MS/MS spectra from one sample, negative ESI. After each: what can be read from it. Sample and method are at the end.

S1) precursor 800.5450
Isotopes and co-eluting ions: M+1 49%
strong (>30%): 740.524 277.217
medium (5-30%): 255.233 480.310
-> Lipid: PC 16:0_18:3 (C42H78NO8P, [M+HCOO]-). Double-bond positions are not determined. Observed at 697 s. Energy setting: 21.5.
Peak formulas, by exact mass: 255.233 = C16H31O2-; 277.217 = C18H29O2-; 480.310 = C23H47NO7P-; 740.524 = C41H75NO8P- (C2H4O2 lost)

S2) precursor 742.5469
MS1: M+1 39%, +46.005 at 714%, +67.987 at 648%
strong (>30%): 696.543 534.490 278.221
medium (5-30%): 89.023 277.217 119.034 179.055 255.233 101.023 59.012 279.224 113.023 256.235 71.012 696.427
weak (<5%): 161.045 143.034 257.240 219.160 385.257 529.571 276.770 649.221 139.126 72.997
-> Ion formula C41H76NO10-; adduct and structure open. Likely class: Sphingolipids. (p = 0.98). Observed at 702 s. Energy setting: 21.5.
Peak formulas, by exact mass: 143.034 = C6H7O4-; 161.045 = C6H9O5-; 179.055 = C6H11O6-; 255.233 = C16H31O2-; 277.217 = C18H29O2-; 534.490 = C34H64NO3-; 696.543 = C40H74NO8- (CH2O2 lost)

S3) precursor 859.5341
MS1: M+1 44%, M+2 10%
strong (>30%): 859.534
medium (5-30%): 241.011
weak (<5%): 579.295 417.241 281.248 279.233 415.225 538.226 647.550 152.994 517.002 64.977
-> phosphatidylinositol; PI 18:1_18:2; C45H81O13P; [M-H]-. Double-bond positions are not determined. Observed at 713 s. Energy setting: 21.5.
Peak formulas, by exact mass: 241.011 = C6H10O8P-; 279.233 = C18H31O2-; 281.248 = C18H33O2-; 415.225 = C21H36O6P-; 417.241 = C21H38O6P-; 579.295 = C27H48O11P-; 859.534 = C45H80O13P- precursor

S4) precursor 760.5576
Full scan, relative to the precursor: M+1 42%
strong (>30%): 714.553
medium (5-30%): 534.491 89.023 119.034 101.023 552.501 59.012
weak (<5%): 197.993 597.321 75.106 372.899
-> Ion formula C41H78NO11-; adduct and structure open. (p = 1.00). Observed at 734 s. Energy setting: 21.5.
Peak formulas, by exact mass: 714.553 = C40H76NO9- (CH2O2 lost)

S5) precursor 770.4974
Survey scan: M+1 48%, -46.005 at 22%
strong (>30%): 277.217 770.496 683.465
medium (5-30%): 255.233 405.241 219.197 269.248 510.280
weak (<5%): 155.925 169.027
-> Head-group and chain ions give phosphatidylserine: PS 17:0_18:3, C41H74NO10P, [M-H]-. Observed at 689 s. Energy setting: 21.5.
Peak formulas, by exact mass: 219.197 = C12H27O3-; 255.233 = C16H31O2-; 269.248 = C17H33O2-; 277.217 = C18H29O2-; 405.241 = C20H38O6P-; 683.465 = C38H68O8P- (C3H5NO2 lost); 770.496 = C41H73NO10P- precursor

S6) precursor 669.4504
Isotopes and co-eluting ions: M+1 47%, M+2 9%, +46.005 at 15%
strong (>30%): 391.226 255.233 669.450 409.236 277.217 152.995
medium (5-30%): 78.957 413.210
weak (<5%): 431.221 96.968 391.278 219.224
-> Fragments are those of a phosphatidic acid. Mass fits PA 16:0_18:3, C37H67O8P, as [M-H]-. Chain lengths come from the fragments; sn-positions and double-bond positions are open. Observed at 711 s. Energy setting: 21.5.
Peak formulas, by exact mass: 255.233 = C16H31O2-; 277.217 = C18H29O2-; 391.226 = C19H36O6P-; 409.236 = C19H38O7P-; 413.210 = C21H34O6P-; 669.450 = C37H66O8P- precursor

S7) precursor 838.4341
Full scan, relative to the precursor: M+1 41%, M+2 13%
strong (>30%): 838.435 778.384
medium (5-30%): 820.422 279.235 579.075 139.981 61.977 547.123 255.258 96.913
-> Not annotated. Observed at 721 s. Energy setting: 21.5.

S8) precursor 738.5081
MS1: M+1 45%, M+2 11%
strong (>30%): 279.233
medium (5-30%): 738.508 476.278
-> Level 3: PE 18:2_18:2 | C41H74NO8P | [M-H]-. Double-bond positions are not determined. Observed at 725 s. Energy setting: 21.5.
Peak formulas, by exact mass: 279.233 = C18H31O2-; 476.278 = C23H43NO7P-; 738.508 = C41H73NO8P- precursor

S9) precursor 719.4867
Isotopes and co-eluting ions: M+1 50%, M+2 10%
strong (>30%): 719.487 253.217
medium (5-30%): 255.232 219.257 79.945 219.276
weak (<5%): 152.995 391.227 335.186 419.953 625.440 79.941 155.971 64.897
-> Level 3: PG 16:0_16:1 | C38H73O10P | [M-H]-. Observed at 705 s. Energy setting: 21.5.
Peak formulas, by exact mass: 152.995 = C3H6O5P-; 253.217 = C16H29O2-; 255.232 = C16H31O2-; 335.186 = C19H27O5-; 391.227 = C26H31O3-; 719.487 = C38H72O10P- precursor

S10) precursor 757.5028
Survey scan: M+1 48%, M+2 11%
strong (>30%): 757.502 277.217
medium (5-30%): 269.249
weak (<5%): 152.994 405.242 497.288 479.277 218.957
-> Level 3: PG 17:0_18:3 | C41H75O10P | [M-H]-. Observed at 704 s. Energy setting: 21.5.
Peak formulas, by exact mass: 269.249 = C17H33O2-; 277.217 = C18H29O2-; 405.242 = C27H33O3-; 497.288 = C23H46O9P-; 757.502 = C41H74O10P- precursor

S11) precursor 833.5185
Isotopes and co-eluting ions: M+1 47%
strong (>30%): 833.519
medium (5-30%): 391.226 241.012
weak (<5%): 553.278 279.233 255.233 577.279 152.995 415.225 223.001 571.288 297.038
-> PI 16:0_18:2, C43H79O13P, [M-H]-; phosphatidylinositol by its class-specific fragments. Chain lengths come from the fragments; sn-positions and double-bond positions are open. Observed at 705 s. Energy setting: 21.5.
Peak formulas, by exact mass: 152.995 = C3H6O5P-; 223.001 = C6H8O7P-; 241.012 = C6H10O8P-; 255.233 = C16H31O2-; 279.233 = C18H31O2-; 297.038 = C9H14O9P-; 391.226 = C19H36O6P-; 415.225 = C21H36O6P-; 553.278 = C25H46O11P-; 571.288 = C25H48O12P-; 577.279 = C27H46O11P-; 833.519 = C43H78O13P- precursor

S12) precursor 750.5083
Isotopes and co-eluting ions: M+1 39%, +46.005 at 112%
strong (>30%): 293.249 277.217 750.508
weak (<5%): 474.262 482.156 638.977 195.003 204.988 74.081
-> C42H73NO8P-; most likely C42H74NO8P as [M-H]-. No structure assigned. Likely class: Glycerophospholipids. (p = 0.98). Observed at 682 s. Energy setting: 21.5.
Peak formulas, by exact mass: 277.217 = C18H29O2-; 293.249 = C19H33O2-; 474.262 = C23H41NO7P-; 750.508 = C42H73NO8P- precursor

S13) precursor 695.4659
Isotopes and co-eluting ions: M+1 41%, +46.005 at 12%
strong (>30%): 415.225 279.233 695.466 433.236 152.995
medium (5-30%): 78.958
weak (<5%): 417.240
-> Fragments are those of a phosphatidic acid. Mass fits PA 18:2_18:2, C39H69O8P, as [M-H]-. Chain lengths come from the fragments; sn-positions and double-bond positions are open. Observed at 717 s. Energy setting: 21.5.
Peak formulas, by exact mass: 279.233 = C18H31O2-; 415.225 = C21H36O6P-; 433.236 = C21H38O7P-; 695.466 = C39H68O8P- precursor

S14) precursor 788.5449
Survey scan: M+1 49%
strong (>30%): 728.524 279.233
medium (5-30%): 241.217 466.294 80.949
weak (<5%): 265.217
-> phosphatidylcholine; PC 15:0_18:2; C41H78NO8P; [M+HCOO]-. Observed at 718 s. Energy setting: 21.5.
Peak formulas, by exact mass: 241.217 = C15H29O2-; 265.217 = C17H29O2-; 279.233 = C18H31O2-; 466.294 = C22H45NO7P-; 728.524 = C40H75NO8P- (C2H4O2 lost)

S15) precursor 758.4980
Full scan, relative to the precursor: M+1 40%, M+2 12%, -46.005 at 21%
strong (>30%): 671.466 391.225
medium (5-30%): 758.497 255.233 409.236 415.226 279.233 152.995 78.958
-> Ion formula C40H73NO10P-; adduct and structure open. Likely class: Glycerophospholipids. (p = 1.00). Observed at 715 s. Energy setting: 21.5.
Peak formulas, by exact mass: 255.233 = C16H31O2-; 279.233 = C18H31O2-; 391.225 = C19H36O6P-; 409.236 = C19H38O7P-; 415.226 = C21H36O6P-; 671.466 = C37H68O8P- (C3H5NO2 lost); 758.497 = C40H73NO10P- precursor

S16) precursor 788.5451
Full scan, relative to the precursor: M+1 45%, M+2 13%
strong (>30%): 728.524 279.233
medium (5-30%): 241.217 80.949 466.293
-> Fragments are those of a phosphatidylcholine. Mass fits PC 15:0_18:2, C41H78NO8P, as [M+HCOO]-. Chain lengths come from the fragments; sn-positions and double-bond positions are open. Observed at 696 s. Energy setting: 21.5.
Peak formulas, by exact mass: 241.217 = C15H29O2-; 279.233 = C18H31O2-; 466.293 = C22H45NO7P-; 728.524 = C40H75NO8P- (C2H4O2 lost)

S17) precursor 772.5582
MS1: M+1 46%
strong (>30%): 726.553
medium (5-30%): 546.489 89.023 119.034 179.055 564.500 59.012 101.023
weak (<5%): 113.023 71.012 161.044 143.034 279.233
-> Ion formula C42H78NO11-; adduct and structure open. Likely class: Sphingolipids. (p = 0.98). Observed at 717 s. Energy setting: 21.5.
Peak formulas, by exact mass: 179.055 = C6H11O6-; 546.489 = C35H64NO3-; 564.500 = C35H66NO4-; 726.553 = C41H76NO9- (CH2O2 lost)

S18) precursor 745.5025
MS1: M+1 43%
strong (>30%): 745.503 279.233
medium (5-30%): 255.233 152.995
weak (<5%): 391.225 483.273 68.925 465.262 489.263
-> PG 16:0_18:2, C40H75O10P, [M-H]-; phosphatidylglycerol (or its isomer BMP) by its class-specific fragments. Double-bond positions are not determined. Observed at 735 s. Energy setting: 21.5.
Peak formulas, by exact mass: 255.233 = C16H31O2-; 279.233 = C18H31O2-; 391.225 = C19H36O6P-; 483.273 = C22H44O9P-; 745.503 = C40H74O10P- precursor

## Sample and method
Species: Solanum lycopersicum
Instrument: Thermo Q Exactive Plus Orbitrap
Preparation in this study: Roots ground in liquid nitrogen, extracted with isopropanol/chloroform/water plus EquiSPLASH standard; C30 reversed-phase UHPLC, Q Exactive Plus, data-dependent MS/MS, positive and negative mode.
Treatment: control (no waterlogging)
Extract: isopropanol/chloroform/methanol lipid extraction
Strain: Moneymaker
Material: roots
Method: C30 reversed phase, negative mode
Project: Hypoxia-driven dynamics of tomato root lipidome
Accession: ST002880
